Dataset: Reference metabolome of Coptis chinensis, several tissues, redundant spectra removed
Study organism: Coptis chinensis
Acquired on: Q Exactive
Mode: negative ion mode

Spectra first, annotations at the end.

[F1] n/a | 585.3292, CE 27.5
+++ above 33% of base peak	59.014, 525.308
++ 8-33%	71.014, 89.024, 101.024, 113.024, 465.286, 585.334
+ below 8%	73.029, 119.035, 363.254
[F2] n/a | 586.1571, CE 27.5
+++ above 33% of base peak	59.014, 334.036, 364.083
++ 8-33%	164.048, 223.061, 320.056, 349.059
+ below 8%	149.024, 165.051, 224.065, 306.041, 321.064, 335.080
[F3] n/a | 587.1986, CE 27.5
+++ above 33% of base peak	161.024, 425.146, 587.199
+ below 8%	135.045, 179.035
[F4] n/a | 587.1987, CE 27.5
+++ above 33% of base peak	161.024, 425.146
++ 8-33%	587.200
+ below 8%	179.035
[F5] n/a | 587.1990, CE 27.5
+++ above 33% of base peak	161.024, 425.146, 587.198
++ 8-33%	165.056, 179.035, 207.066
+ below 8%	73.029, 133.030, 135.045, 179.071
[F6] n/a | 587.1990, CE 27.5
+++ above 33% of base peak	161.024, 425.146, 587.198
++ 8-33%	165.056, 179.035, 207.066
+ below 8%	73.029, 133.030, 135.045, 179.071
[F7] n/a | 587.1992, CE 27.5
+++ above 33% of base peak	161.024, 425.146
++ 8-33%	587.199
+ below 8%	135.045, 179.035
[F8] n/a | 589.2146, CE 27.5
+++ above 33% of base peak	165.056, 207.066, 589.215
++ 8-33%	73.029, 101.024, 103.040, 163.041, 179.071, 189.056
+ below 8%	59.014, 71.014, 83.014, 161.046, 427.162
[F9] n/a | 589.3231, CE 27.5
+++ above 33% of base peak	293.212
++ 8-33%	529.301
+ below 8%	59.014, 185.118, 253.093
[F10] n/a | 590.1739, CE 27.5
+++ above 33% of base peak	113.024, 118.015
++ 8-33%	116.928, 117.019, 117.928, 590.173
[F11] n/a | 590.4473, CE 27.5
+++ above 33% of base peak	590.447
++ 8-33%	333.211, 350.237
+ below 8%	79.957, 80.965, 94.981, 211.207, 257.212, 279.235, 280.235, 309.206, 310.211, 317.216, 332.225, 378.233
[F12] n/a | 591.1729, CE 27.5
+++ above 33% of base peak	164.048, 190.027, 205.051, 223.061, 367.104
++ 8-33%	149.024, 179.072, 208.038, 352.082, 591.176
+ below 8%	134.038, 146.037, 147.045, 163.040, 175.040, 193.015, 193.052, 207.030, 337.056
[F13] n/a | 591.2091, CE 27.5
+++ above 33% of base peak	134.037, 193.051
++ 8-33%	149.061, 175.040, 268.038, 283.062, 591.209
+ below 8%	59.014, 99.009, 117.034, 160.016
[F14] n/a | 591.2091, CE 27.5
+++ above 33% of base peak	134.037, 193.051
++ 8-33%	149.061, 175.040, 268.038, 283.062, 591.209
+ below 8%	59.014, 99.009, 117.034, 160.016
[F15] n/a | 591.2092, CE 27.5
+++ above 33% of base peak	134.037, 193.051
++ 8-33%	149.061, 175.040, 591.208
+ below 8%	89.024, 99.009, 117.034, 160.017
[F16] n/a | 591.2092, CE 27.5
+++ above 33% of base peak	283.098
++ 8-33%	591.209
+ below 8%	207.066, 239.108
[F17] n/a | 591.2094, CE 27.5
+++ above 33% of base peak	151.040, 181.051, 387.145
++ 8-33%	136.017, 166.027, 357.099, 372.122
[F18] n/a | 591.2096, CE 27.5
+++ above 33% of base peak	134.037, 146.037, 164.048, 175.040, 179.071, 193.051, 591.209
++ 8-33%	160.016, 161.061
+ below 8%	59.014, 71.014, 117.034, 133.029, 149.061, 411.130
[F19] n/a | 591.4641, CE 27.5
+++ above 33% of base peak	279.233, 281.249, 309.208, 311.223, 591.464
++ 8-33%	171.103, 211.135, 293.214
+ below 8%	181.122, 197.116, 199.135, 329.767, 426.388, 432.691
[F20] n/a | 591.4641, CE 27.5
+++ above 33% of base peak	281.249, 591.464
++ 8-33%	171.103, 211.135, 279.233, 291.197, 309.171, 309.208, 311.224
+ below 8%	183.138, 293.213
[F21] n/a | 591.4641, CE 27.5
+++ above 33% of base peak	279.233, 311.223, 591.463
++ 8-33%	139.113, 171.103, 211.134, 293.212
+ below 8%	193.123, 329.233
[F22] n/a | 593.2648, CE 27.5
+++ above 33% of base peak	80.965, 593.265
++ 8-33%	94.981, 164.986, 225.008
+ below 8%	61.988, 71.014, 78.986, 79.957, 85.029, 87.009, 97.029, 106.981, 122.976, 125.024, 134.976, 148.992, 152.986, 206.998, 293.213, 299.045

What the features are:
F1 (585.3292): The ion is C30H49O11-. Class: Prenol lipids. Estimated probability 0.98.
Peak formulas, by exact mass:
- 59.014 C2H3O2-
- 71.014 C3H3O2-
- 73.029 C3H5O2-
- 89.024 C3H5O3-
- 101.024 C4H5O3-
- 113.024 C5H5O3-
- 119.035 C4H7O4-
- 363.254 C22H35O4-
- 465.286 C26H41O7-
- 525.308 C28H45O9- (loss of C2H4O2)
- 585.334 C30H49O11- precursor
F2 (586.1571): No confident match or formula.
F3 (587.1986): Ion C26H35O15-, likely [M-H]- of C26H36O15; structure open.
Peak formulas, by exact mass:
- 135.045 C8H7O2-
- 161.024 C9H5O3-
- 179.035 C9H7O4-
- 425.146 C20H25O10-
- 587.199 C26H35O15- precursor
F4 (587.1987): The ion is C26H35O15-. Estimated probability 1.00.
Peak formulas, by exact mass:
- 161.024 C9H5O3-
- 179.035 C9H7O4-
- 425.146 C20H25O10-
- 587.200 C26H35O15- precursor
F5 (587.1990): Ion C26H35O15-, likely [M-H]- of C26H36O15; structure open. Estimated probability 0.98.
Peak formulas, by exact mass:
- 73.029 C3H5O2-
- 133.030 C8H5O2-
- 135.045 C8H7O2-
- 161.024 C9H5O3-
- 165.056 C9H9O3-
- 179.035 C9H7O4-
- 179.071 C10H11O3-
- 207.066 C11H11O4-
- 425.146 C20H25O10-
- 587.198 C26H35O15- precursor
F6 (587.1990): Ion C26H35O15-, likely [M-H]- of C26H36O15; structure open.
Peak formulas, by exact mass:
- 73.029 C3H5O2-
- 133.030 C8H5O2-
- 135.045 C8H7O2-
- 161.024 C9H5O3-
- 165.056 C9H9O3-
- 179.035 C9H7O4-
- 179.071 C10H11O3-
- 207.066 C11H11O4-
- 425.146 C20H25O10-
- 587.198 C26H35O15- precursor
F7 (587.1992): Ion C26H35O15-, likely [M-H]- of C26H36O15; structure open. Estimated probability 0.99.
Peak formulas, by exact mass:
- 135.045 C8H7O2-
- 161.024 C9H5O3-
- 179.035 C9H7O4-
- 425.146 C20H25O10-
- 587.199 C26H35O15- precursor
F8 (589.2146): Formula only (level 4): ion C26H37O15-; adduct uncertain.
Peak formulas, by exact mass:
- 59.014 C2H3O2-
- 71.014 C3H3O2-
- 73.029 C3H5O2-
- 83.014 C4H3O2-
- 101.024 C4H5O3-
- 103.040 C4H7O3-
- 161.046 C6H9O5-
- 163.041 C9H7O3-
- 165.056 C9H9O3-
- 179.071 C10H11O3-
- 189.056 C11H9O3-
- 207.066 C11H11O4-
- 427.162 C20H27O10-
- 589.215 C26H37O15- precursor
F9 (589.3231): The ion is C29H49O12-. Class: Fatty Acyls.
Peak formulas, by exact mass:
- 59.014 C2H3O2-
- 185.118 C10H17O3-
- 253.093 C9H17O8-
- 293.212 C18H29O3-
- 529.301 C27H45O10- (loss of C2H4O2)
F10 (590.1739): Unknown.
F11 (590.4473): Ion C32H64NO6S-, likely [M-H]- of C32H65NO6S; structure open. Class: Fatty Acyls. Estimated probability 0.98.
Peak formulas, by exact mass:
- 80.965 HO3S-
- 94.981 CH3O3S-
- 211.207 C14H27O-
- 257.212 C15H29O3-
- 309.206 C18H29O4-
- 317.216 C17H33O3S-
- 332.225 C17H34NO3S-
- 333.211 C17H33O4S-
- 350.237 C17H36NO4S-
- 378.233 C18H36NO5S-
- 590.447 C32H64NO6S- precursor
Structure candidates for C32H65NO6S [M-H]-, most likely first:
- CC(C)CCCCCCCCCCCC(O)C(CS(=O)(=O)O)NC(=O)C(O)CCCCCCCCCCC(C)C, p=0.44
- CCCCCCCCCCCCCCC(O)C(CS(=O)(=O)O)NC(=O)C(O)CCCCCCCCCCCCC, p=0.23
- none of these, p=0.33
F12 (591.1729): The ion is C28H31O14-. Class: Cinnamic acids and derivatives.
Peak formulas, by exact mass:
- 147.045 C9H7O2-
- 149.024 C8H5O3-
- 163.040 C9H7O3-
- 164.048 C9H8O3-•
- 175.040 C10H7O3-
- 179.072 C10H11O3-
- 190.027 C10H6O4-•
- 193.015 C9H5O5-
- 193.052 C10H9O4-
- 205.051 C11H9O4-
- 207.030 C10H7O5-
- 208.038 C10H8O5-•
- 223.061 C11H11O5-
- 337.056 C15H13O9-
- 367.104 C17H19O9-
- 591.176 C28H31O14- precursor
F13 (591.2091): Ion C29H35O13-, likely [M-H]- of C29H36O13; structure open. Class: Cinnamic acids and derivatives. Estimated probability 0.99.
Peak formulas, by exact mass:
- 59.014 C2H3O2-
- 99.009 C4H3O3-
- 117.034 C8H5O-
- 134.037 C8H6O2-•
- 149.061 C9H9O2-
- 175.040 C10H7O3-
- 193.051 C10H9O4-
- 268.038 C15H8O5-•
- 283.062 C16H11O5-
- 591.209 C29H35O13- precursor
F14 (591.2091): Ion C29H35O13-, likely [M-H]- of C29H36O13; structure open. Class: Cinnamic acids and derivatives. Estimated probability 0.99.
Peak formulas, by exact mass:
- 59.014 C2H3O2-
- 99.009 C4H3O3-
- 117.034 C8H5O-
- 134.037 C8H6O2-•
- 149.061 C9H9O2-
- 175.040 C10H7O3-
- 193.051 C10H9O4-
- 268.038 C15H8O5-•
- 283.062 C16H11O5-
- 591.209 C29H35O13- precursor
F15 (591.2092): Ion C29H35O13-, likely [M-H]- of C29H36O13; structure open. Class: Cinnamic acids and derivatives. Estimated probability 0.99.
Peak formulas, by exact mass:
- 89.024 C3H5O3-
- 99.009 C4H3O3-
- 117.034 C8H5O-
- 134.037 C8H6O2-•
- 149.061 C9H9O2-
- 175.040 C10H7O3-
- 193.051 C10H9O4-
- 591.208 C29H35O13- precursor
F16 (591.2092): Ion C29H35O13-, likely [M-H]- of C29H36O13; structure open. Class: Flavonoids.
Peak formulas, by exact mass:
- 207.066 C11H11O4-
- 239.108 C16H15O2-
- 283.098 C17H15O4-
- 591.209 C29H35O13- precursor
Structure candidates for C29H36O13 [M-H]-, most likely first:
- Cc1c(O)c2c(c(C)c1OC1OC(COC3OC(C)C(O)C(O)C3O)C(O)C(O)C1O)OC(c1ccccc1)CC2=O (in silico), p=0.25
- none of these, p=0.75
F17 (591.2094): Ion C29H35O13-, likely [M-H]- of C29H36O13; structure open. Class: Lignan glycosides.
Peak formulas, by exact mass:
- 136.017 C7H4O3-•
- 151.040 C8H7O3-
- 166.027 C8H6O4-•
- 181.051 C9H9O4-
- 357.099 C19H17O7-
- 372.122 C20H20O7-•
- 387.145 C21H23O7-
F18 (591.2096): Ion C29H35O13-, likely [M-H]- of C29H36O13; structure open.
Peak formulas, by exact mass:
- 59.014 C2H3O2-
- 71.014 C3H3O2-
- 117.034 C8H5O-
- 133.029 C8H5O2-
- 134.037 C8H6O2-•
- 146.037 C9H6O2-•
- 149.061 C9H9O2-
- 161.061 C10H9O2-
- 164.048 C9H8O3-•
- 175.040 C10H7O3-
- 179.071 C10H11O3-
- 193.051 C10H9O4-
- 411.130 C19H23O10-
- 591.209 C29H35O13- precursor
F19 (591.4641): The ion is C36H63O6-. Class: Fatty Acyls.
Peak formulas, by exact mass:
- 171.103 C9H15O3-
- 199.135 C11H19O3-
- 211.135 C12H19O3-
- 279.233 C18H31O2-
- 281.249 C18H33O2-
- 309.208 C18H29O4-
- 311.223 C18H31O4-
- 591.464 C36H63O6- precursor
F20 (591.4641): The ion is C36H63O6-. Class: Fatty Acyls. Estimated probability 1.00.
Peak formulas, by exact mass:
- 171.103 C9H15O3-
- 183.138 C11H19O2-
- 211.135 C12H19O3-
- 279.233 C18H31O2-
- 281.249 C18H33O2-
- 291.197 C18H27O3-
- 293.213 C18H29O3-
- 309.171 C17H25O5-
- 309.208 C18H29O4-
- 311.224 C18H31O4-
- 591.464 C36H63O6- precursor
F21 (591.4641): The ion is C36H63O6-. Class: Fatty Acyls. Estimated probability 1.00.
Peak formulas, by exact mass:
- 139.113 C9H15O-
- 171.103 C9H15O3-
- 193.123 C12H17O2-
- 211.134 C12H19O3-
- 279.233 C18H31O2-
- 293.212 C18H29O3-
- 311.223 C18H31O4-
- 329.233 C18H33O5-
- 591.463 C36H63O6- precursor
F22 (593.2648): The ion is C27H45O12S-. Estimated probability 0.97.
Peak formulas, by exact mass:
- 71.014 C3H3O2-
- 78.986 CH3O2S-
- 80.965 HO3S-
- 85.029 C4H5O2-
- 87.009 C3H3O3-
- 94.981 CH3O3S-
- 97.029 C5H5O2-
- 106.981 C2H3O3S-
- 122.976 C2H3O4S-
- 125.024 C6H5O3-
- 134.976 C3H3O4S-
- 148.992 C4H5O4S-
- 152.986 C3H5O5S-
- 164.986 C4H5O5S-
- 206.998 C6H7O6S-
- 225.008 C6H9O7S-
- 293.213 C18H29O3-
- 299.045 C9H15O9S-
- 593.265 C27H45O12S- precursor
